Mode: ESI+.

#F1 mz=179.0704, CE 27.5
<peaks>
179.0710 ... 55 = C10H11O3+ (precursor)
162.0921 ... 3
161.0599 ... 50 = C10H9O2+
151.0755 ... 55 = C9H11O2+
147.0442 ... 27 = C9H7O2+
133.1013 ... 9
133.0650 ... 26 = C9H9O+
123.0444 ... 100 = C7H7O2+
119.0859 ... 3
119.0495 ... 13 = C8H7O+
105.0703 ... 35 = C8H9+
95.0861 ... 5 = C7H11+
95.0497 ... 4 = C6H7O+
91.0549 ... 12 = C7H7+
81.0706 ... 4 = C6H9+
79.0549 ... 6 = C6H7+
67.0547 ... 3
55.0187 ... 5 = C3H3O+
</peaks>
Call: C10H11O3+; most likely C10H10O3 as [M+H]+. No structure assigned. Confidence 0.73.

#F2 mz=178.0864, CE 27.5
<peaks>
178.0863 ... 34 = C10H12NO2+ (precursor)
171.0134 ... 5
162.0665 ... 19
161.0837 ... 5
133.0650 ... 75 = C9H9O+
132.0810 ... 7 = C9H10N+
120.0572 ... 5
117.0577 ... 21 = C8H7N+•
116.0499 ... 26 = C8H6N+
115.0546 ... 10 = C9H7+
109.0652 ... 9 = C7H9O+
107.0497 ... 21 = C7H7O+
105.0704 ... 100 = C8H9+
103.0550 ... 8 = C8H7+
95.0861 ... 5 = C7H11+
95.0499 ... 7 = C6H7O+
91.0550 ... 16 = C7H7+
89.0393 ... 98 = C7H5+
88.0223 ... 7
81.0706 ... 14 = C6H9+
79.0550 ... 36 = C6H7+
53.0395 ... 7 = C4H5+
</peaks>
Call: The ion is C10H12NO2+. Confidence 1.00.

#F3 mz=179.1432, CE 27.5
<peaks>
179.1433 ... 58 = C12H19O+ (precursor)
161.1328 ... 24 = C12H17+
151.1482 ... 10 = C11H19+
137.0962 ... 19 = C9H13O+
133.1015 ... 12 = C10H13+
123.0808 ... 28 = C8H11O+
121.1018 ... 10 = C9H13+
119.0859 ... 25 = C9H11+
109.1016 ... 32 = C8H13+
109.0654 ... 14 = C7H9O+
107.0861 ... 29 = C8H11+
105.0705 ... 24 = C8H9+
95.0862 ... 100 = C7H11+
95.0499 ... 14 = C6H7O+
93.0705 ... 22 = C7H9+
91.0549 ... 18 = C7H7+
81.0707 ... 53 = C6H9+
79.0550 ... 24 = C6H7+
71.0499 ... 11 = C4H7O+
69.0708 ... 35 = C5H9+
67.0551 ... 50 = C5H7+
55.0552 ... 24 = C4H7+
</peaks>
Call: The ion is C12H19O+. Confidence 1.00.

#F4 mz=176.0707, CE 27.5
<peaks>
176.0701 ... 31 = C10H10NO2+ (precursor)
159.0681 ... 100 = C10H9NO+•
158.0602 ... 15 = C10H8NO+
144.0574 ... 7
131.0494 ... 89 = C9H7O+
130.0654 ... 33 = C9H8N+
119.0496 ... 8 = C8H7O+
118.0417 ... 23 = C8H6O+•
103.0549 ... 4 = C8H7+
91.0549 ... 5 = C7H7+
58.0297 ... 13 = C2H4NO+
</peaks>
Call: C10H10NO2+; most likely C10H9NO2 as [M+H]+. No structure assigned. Confidence 0.87.
Structure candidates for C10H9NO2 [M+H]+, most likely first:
(NE)-N-[1-(1-benzofuran-2-yl)ethylidene]hydroxylamine, CC(=NO)c1cc2ccccc2o1, p=13%
(NE)-N-[1-(1-benzofuran-3-yl)ethylidene]hydroxylamine, CC(=NO)c1coc2ccccc12, p=6%
(NE)-N-[2-(1-benzofuran-2-yl)ethylidene]hydroxylamine, ON=CCc1cc2ccccc2o1, p=6%
none of these, p=75%

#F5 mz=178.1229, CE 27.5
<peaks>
178.1228 ... 100 = C11H16NO+ (precursor)
162.0916 ... 2 = C10H12NO+
134.0966 ... 47 = C9H12N+
119.0734 ... 7 = C8H9N+•
118.0655 ... 6 = C8H8N+
</peaks>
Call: C11H16NO+; most likely C11H15NO as [M+H]+. No structure assigned. Confidence 0.93.

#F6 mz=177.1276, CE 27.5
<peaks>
177.1276 ... 40 = C12H17O+ (precursor)
159.1171 ... 25 = C12H15+
149.1327 ... 16 = C11H17+
145.0283 ... 13
135.0807 ... 13 = C9H11O+
131.0859 ... 32 = C10H11+
121.1015 ... 16 = C9H13+
121.0652 ... 23 = C8H9O+
119.0859 ... 19 = C9H11+
117.0703 ... 30 = C9H9+
109.0652 ... 14 = C7H9O+
107.0861 ... 60 = C8H11+
107.0497 ... 13 = C7H7O+
105.0704 ... 35 = C8H9+
95.0861 ... 19 = C7H11+
93.0705 ... 100 = C7H9+
91.0549 ... 52 = C7H7+
81.0706 ... 55 = C6H9+
79.0550 ... 66 = C6H7+
69.0707 ... 42 = C5H9+
67.0551 ... 24 = C5H7+
55.0551 ... 32 = C4H7+
</peaks>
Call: The ion is C12H17O+. Confidence 1.00.

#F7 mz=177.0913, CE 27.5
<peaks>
177.0913 ... 98 = C11H13O2+ (precursor)
145.0650 ... 100 = C10H9O+
145.0285 ... 3
117.0703 ... 61 = C9H9+
115.0547 ... 11 = C9H7+
98.9848 ... 5
91.0549 ... 5 = C7H7+
</peaks>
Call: The ion is C11H13O2+. Confidence 1.00.

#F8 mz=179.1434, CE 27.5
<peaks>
179.1433 ... 100 = C12H19O+ (precursor)
161.1328 ... 87 = C12H17+
147.0442 ... 9
135.1171 ... 29 = C10H15+
133.1015 ... 45 = C10H13+
123.0808 ... 9 = C8H11O+
121.1015 ... 17 = C9H13+
119.0860 ... 52 = C9H11+
107.0861 ... 17 = C8H11+
105.0704 ... 46 = C8H9+
99.0810 ... 8 = C6H11O+
97.0655 ... 13 = C6H9O+
95.0862 ... 66 = C7H11+
93.0706 ... 36 = C7H9+
91.0550 ... 28 = C7H7+
85.0655 ... 6 = C5H9O+
81.0707 ... 74 = C6H9+
79.0551 ... 21 = C6H7+
69.0707 ... 8 = C5H9+
67.0551 ... 29 = C5H7+
57.0344 ... 7 = C3H5O+
55.0551 ... 6 = C4H7+
</peaks>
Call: The ion is C12H19O+. Confidence 1.00.
Structure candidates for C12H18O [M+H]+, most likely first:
2-(cyclohexen-1-yl)cyclohexan-1-one, O=C1CCCCC1C1=CCCCC1, p=11%
none of these, p=89%

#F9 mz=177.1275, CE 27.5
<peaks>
177.1276 ... 100 = C12H17O+ (precursor)
159.1170 ... 45 = C12H15+
149.1327 ... 18 = C11H17+
149.0601 ... 9
145.0285 ... 18
135.1168 ... 10 = C10H15+
133.1014 ... 31 = C10H13+
131.0857 ... 27 = C10H11+
121.1015 ... 12 = C9H13+
117.0702 ... 22 = C9H9+
117.0340 ... 11
107.0861 ... 21 = C8H11+
105.0704 ... 19 = C8H9+
98.9847 ... 10
95.0862 ... 9 = C7H11+
95.0497 ... 8 = C6H7O+
93.0705 ... 50 = C7H9+
91.0549 ... 35 = C7H7+
81.0707 ... 34 = C6H9+
79.0550 ... 29 = C6H7+
69.0707 ... 8 = C5H9+
67.0551 ... 22 = C5H7+
</peaks>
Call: The ion is C12H17O+. Confidence 1.00.

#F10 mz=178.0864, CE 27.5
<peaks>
178.0864 ... 31 = C10H12NO2+ (precursor)
171.0143 ... 4
162.0664 ... 18
133.0650 ... 66 = C9H9O+
132.0814 ... 5 = C9H10N+
120.0573 ... 6
117.0578 ... 20 = C8H7N+•
116.0500 ... 24 = C8H6N+
115.0548 ... 9 = C9H7+
109.0652 ... 8 = C7H9O+
107.0497 ... 20 = C7H7O+
105.0704 ... 90 = C8H9+
103.0549 ... 8 = C8H7+
95.0499 ... 8 = C6H7O+
91.0549 ... 15 = C7H7+
89.0393 ... 100 = C7H5+
88.0225 ... 5
81.0707 ... 13 = C6H9+
79.0550 ... 30 = C6H7+
65.0394 ... 4 = C5H5+
55.0187 ... 4
53.0396 ... 6 = C4H5+
</peaks>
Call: The ion is C10H12NO2+. Confidence 1.00.

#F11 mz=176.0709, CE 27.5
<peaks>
176.0707 ... 33 = C10H10NO2+ (precursor)
159.0681 ... 100 = C10H9NO+•
158.0603 ... 14 = C10H8NO+
144.0570 ... 7
131.0494 ... 58 = C9H7O+
130.0654 ... 30 = C9H8N+
119.0496 ... 9 = C8H7O+
118.0417 ... 22 = C8H6O+•
103.0547 ... 3
91.0549 ... 4 = C7H7+
58.0297 ... 12 = C2H4NO+
</peaks>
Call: C10H10NO2+; most likely C10H9NO2 as [M+H]+. No structure assigned. Confidence 0.87.
Structure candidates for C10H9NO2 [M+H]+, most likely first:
(NE)-N-[1-(1-benzofuran-2-yl)ethylidene]hydroxylamine, CC(=NO)c1cc2ccccc2o1, p=13%
(NE)-N-[1-(1-benzofuran-3-yl)ethylidene]hydroxylamine, CC(=NO)c1coc2ccccc12, p=6%
(NE)-N-[2-(1-benzofuran-2-yl)ethylidene]hydroxylamine, ON=CCc1cc2ccccc2o1, p=6%
none of these, p=75%

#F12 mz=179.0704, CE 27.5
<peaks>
179.0706 ... 56 = C10H11O3+ (precursor)
161.0600 ... 59 = C10H9O2+
147.0442 ... 100 = C9H7O2+ coumaroyl acylium
146.0364 ... 12 = C9H6O2+•
136.0521 ... 8
133.0650 ... 23 = C9H9O+
123.0444 ... 4 = C7H7O2+ (piece *c1ccc(O)c(OC)c1)
119.0495 ... 53 = C8H7O+
118.0417 ... 6
115.0545 ... 4 = C9H7+
105.0705 ... 17 = C8H9+
103.0548 ... 3 = C8H7+
91.0549 ... 35 = C7H7+ benzyl/tropylium
55.0188 ... 30
</peaks>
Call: Coniferyl aldehyde, C10H10O3, [M+H]+, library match (level 2). SMILES COc1cc(C=CC=O)ccc1O. (Benzenoids / Phenols).

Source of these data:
Study organism: Zanthoxylum armatum
Instrument: Q Exactive
Dataset: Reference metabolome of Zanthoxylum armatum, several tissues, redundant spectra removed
